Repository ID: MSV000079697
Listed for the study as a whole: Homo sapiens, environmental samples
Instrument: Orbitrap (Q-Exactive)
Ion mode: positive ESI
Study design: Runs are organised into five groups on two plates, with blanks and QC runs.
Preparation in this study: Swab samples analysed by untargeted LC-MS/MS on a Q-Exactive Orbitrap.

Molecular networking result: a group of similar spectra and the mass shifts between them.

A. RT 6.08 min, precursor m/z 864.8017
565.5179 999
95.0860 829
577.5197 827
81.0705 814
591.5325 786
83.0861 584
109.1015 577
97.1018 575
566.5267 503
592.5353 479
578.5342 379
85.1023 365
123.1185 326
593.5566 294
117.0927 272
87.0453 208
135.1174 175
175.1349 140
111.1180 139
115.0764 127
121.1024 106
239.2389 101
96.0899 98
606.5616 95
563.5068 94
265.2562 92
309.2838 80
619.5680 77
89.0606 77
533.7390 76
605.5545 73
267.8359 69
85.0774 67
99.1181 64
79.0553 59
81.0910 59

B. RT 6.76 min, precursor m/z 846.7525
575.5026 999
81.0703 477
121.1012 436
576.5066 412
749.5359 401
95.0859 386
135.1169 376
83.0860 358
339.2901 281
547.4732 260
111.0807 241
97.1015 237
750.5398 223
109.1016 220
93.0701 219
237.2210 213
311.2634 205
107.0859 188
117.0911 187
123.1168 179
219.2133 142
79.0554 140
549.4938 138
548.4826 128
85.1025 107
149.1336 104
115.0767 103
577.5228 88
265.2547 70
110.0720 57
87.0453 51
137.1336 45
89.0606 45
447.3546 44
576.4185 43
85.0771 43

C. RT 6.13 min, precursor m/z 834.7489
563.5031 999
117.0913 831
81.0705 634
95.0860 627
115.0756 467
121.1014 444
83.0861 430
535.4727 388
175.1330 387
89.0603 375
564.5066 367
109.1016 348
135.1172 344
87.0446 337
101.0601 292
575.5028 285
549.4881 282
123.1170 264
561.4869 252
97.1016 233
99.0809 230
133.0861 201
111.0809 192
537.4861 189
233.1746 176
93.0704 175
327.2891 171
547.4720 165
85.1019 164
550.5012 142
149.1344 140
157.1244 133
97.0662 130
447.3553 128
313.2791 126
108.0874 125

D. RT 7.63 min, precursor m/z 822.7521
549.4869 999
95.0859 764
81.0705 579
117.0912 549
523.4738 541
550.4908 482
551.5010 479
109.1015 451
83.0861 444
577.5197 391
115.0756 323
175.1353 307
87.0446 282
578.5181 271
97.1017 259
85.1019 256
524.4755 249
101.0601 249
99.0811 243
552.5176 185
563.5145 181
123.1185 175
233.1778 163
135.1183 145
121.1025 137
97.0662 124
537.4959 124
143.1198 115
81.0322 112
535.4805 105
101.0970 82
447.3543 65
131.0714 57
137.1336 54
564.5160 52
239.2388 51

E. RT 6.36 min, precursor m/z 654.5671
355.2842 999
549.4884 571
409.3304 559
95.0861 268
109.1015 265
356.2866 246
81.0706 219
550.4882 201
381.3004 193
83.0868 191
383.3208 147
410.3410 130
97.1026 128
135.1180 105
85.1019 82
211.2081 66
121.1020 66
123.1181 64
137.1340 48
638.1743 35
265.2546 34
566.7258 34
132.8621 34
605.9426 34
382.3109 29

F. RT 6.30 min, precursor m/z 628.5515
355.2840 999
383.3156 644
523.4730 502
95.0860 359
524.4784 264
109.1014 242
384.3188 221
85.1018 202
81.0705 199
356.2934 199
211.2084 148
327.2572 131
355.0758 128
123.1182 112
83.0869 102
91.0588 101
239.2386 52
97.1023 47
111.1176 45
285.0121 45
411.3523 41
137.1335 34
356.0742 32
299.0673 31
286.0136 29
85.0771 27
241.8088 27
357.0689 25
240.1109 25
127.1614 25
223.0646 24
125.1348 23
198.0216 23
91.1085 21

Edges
A - D: 42.0496 (+C3H6)
C - D: 11.9968 (+C)
D - E: 168.1849 (+C12H24)
B - C: 12.0036 (+C)
E - F: 26.0156 (+C2H2)

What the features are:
A: Lipid: TG 51:1 (C54H102O6, [M+NH4]+).
D: The ion is C51H100NO6+. Likely class: Glycerolipids. (p = 1.00)
C: Best ion formula, uncertain: C52H100NO6+.
E: Likely formula C39H72O6 ([M+NH4]+, ion C39H76NO6+). Likely class: Glycerolipids.
B: Level 3: TG 50:3 | C53H96O6 | [M+NH4]+.
F: Likely formula C37H70O6 ([M+NH4]+, ion C37H74NO6+). Likely class: Glycerolipids.
